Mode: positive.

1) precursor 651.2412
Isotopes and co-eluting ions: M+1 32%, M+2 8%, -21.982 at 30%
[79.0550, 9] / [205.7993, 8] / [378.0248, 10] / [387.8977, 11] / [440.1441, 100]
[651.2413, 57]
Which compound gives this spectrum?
Unknown. Elutes at 4.3 min. CE 60.

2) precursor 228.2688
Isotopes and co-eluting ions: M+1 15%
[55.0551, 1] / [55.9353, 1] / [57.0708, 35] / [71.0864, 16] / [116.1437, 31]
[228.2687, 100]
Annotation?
Ion formula C15H34N+; adduct and structure open. Likely class: Organonitrogen compounds. Estimated probability 1.00. Elutes at 4.4 min. CE 60.
Peaks: 228.2687: precursor; 116.1437: C7H18N+; 71.0864: C5H11+; 57.0708: C4H9+; 55.0551: C4H7+

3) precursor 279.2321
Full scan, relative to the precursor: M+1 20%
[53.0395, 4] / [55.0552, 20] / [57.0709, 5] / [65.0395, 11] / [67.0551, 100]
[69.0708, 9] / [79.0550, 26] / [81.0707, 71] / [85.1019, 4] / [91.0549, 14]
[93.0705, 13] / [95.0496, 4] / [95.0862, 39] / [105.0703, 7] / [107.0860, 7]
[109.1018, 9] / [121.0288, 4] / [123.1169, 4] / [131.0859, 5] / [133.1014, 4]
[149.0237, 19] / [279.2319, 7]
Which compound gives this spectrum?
Ion formula C18H31O2+; adduct and structure open. Likely class: Fatty Acyls. Estimated probability 1.00. Elutes at 4.5 min. CE 60.
Peaks: 279.2319: precursor; 133.1014: C10H13+; 131.0859: C10H11+; 109.1018: C8H13+; 107.0860: C8H11+; 105.0703: C8H9+; 95.0862: C7H11+; 93.0705: C7H9+; 91.0549: C7H7+; 81.0707: C6H9+; 79.0550: C6H7+; 69.0708: C5H9+; 67.0551: C5H7+; 65.0395: C5H5+; 57.0709: C4H9+; 55.0552: C4H7+

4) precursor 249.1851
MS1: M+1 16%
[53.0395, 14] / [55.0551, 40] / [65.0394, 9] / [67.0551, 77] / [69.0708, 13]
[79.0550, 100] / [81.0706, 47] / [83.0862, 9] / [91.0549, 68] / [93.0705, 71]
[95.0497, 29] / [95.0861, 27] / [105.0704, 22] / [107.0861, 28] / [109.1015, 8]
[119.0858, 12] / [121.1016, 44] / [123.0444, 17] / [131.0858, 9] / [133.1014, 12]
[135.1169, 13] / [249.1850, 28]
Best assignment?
Ion formula C16H25O2+; adduct and structure open. Estimated probability 0.99. Elutes at 4.3 min. CE 60.
Peaks: 249.1850: precursor; 135.1169: C10H15+; 133.1014: C10H13+; 131.0858: C10H11+; 123.0444: C7H7O2+; 121.1016: C9H13+; 119.0858: C9H11+; 109.1015: C8H13+; 107.0861: C8H11+; 105.0704: C8H9+; 95.0861: C7H11+; 95.0497: C6H7O+; 93.0705: C7H9+; 91.0549: C7H7+; 83.0862: C6H11+; 81.0706: C6H9+; 79.0550: C6H7+; 69.0708: C5H9+; 67.0551: C5H7+; 65.0394: C5H5+; 55.0551: C4H7+; 53.0395: C4H5+

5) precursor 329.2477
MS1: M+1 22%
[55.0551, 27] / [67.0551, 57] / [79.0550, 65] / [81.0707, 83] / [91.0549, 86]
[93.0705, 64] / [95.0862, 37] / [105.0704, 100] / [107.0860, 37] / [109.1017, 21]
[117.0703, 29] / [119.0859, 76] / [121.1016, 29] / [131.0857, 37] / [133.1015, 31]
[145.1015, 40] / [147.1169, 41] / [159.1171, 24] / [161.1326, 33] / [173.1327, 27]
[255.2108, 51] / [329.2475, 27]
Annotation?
Ion formula C22H33O2+; adduct and structure open. Likely class: Fatty Acyls. Estimated probability 1.00. Elutes at 4.5 min. CE 60.
Peaks: 329.2475: precursor; 173.1327: C13H17+; 161.1326: C12H17+; 159.1171: C12H15+; 147.1169: C11H15+; 145.1015: C11H13+; 133.1015: C10H13+; 131.0857: C10H11+; 121.1016: C9H13+; 119.0859: C9H11+; 117.0703: C9H9+; 109.1017: C8H13+; 107.0860: C8H11+; 105.0704: C8H9+; 95.0862: C7H11+; 93.0705: C7H9+; 91.0549: C7H7+; 81.0707: C6H9+; 79.0550: C6H7+; 67.0551: C5H7+; 55.0551: C4H7+

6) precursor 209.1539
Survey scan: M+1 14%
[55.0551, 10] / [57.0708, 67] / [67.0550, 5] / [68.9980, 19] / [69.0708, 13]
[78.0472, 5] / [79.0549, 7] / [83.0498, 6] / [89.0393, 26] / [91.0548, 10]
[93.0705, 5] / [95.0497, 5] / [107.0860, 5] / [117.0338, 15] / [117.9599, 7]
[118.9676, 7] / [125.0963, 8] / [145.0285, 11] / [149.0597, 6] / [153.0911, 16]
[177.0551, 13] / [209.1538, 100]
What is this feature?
Ion formula C13H21O2+; adduct and structure open. Estimated probability 0.99. Elutes at 4.5 min. CE 60.
Peaks: 209.1538: precursor; 153.0911: C9H13O2+; 125.0963: C8H13O+; 107.0860: C8H11+; 95.0497: C6H7O+; 93.0705: C7H9+; 91.0548: C7H7+; 89.0393: C7H5+; 83.0498: C5H7O+; 79.0549: C6H7+; 69.0708: C5H9+; 68.9980: C3HO2+; 67.0550: C5H7+; 57.0708: C4H9+; 55.0551: C4H7+

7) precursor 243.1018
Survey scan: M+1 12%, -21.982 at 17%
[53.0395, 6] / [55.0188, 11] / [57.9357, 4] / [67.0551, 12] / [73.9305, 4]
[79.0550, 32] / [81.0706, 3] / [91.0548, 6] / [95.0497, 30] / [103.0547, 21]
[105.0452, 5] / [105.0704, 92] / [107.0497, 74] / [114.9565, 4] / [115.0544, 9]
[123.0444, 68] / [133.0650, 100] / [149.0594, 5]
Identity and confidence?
Putatively Equol (C15H14O3, [M+H]+): Oc1ccc(C2COc3cc(O)ccc3C2)cc1. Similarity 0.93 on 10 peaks. Elutes at 4.3 min. CE 60.
Peaks: 133.0650: C9H9O+; 123.0444: C7H7O2+; 115.0544: C9H7+; 107.0497: C7H7O+ hydroxybenzyl; 105.0704: C8H9+; 103.0547: C8H7+; 95.0497: C6H7O+; 79.0550: C6H7+; 67.0551: C5H7+; 55.0188: C3H3O+

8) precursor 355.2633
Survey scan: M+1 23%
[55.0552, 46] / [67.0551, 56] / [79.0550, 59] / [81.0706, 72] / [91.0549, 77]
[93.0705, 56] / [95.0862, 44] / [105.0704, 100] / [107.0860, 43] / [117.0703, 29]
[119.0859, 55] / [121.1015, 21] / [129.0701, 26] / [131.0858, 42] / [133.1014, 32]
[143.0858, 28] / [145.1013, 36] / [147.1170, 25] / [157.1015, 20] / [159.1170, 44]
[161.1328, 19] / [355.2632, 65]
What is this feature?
Ion formula C24H35O2+; adduct and structure open. Likely class: Steroids and steroid derivatives. Estimated probability 0.99. Elutes at 4.3 min. CE 60.
Peaks: 355.2632: precursor; 161.1328: C12H17+; 159.1170: C12H15+; 157.1015: C12H13+; 147.1170: C11H15+; 145.1013: C11H13+; 143.0858: C11H11+; 133.1014: C10H13+; 131.0858: C10H11+; 129.0701: C10H9+; 121.1015: C9H13+; 119.0859: C9H11+; 117.0703: C9H9+; 107.0860: C8H11+; 105.0704: C8H9+; 95.0862: C7H11+; 93.0705: C7H9+; 91.0549: C7H7+; 81.0706: C6H9+; 79.0550: C6H7+; 67.0551: C5H7+; 55.0552: C4H7+

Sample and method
Organism or sample type: Rattus norvegicus
Mass spectrometer: Thermo Q Exactive Orbitrap
Time: 2 weeks
Treatment: normal saline (CCl4 model control)
Health: CCl4-induced liver fibrosis
Material: feces
This injection: concentration: 0.90%
Dataset: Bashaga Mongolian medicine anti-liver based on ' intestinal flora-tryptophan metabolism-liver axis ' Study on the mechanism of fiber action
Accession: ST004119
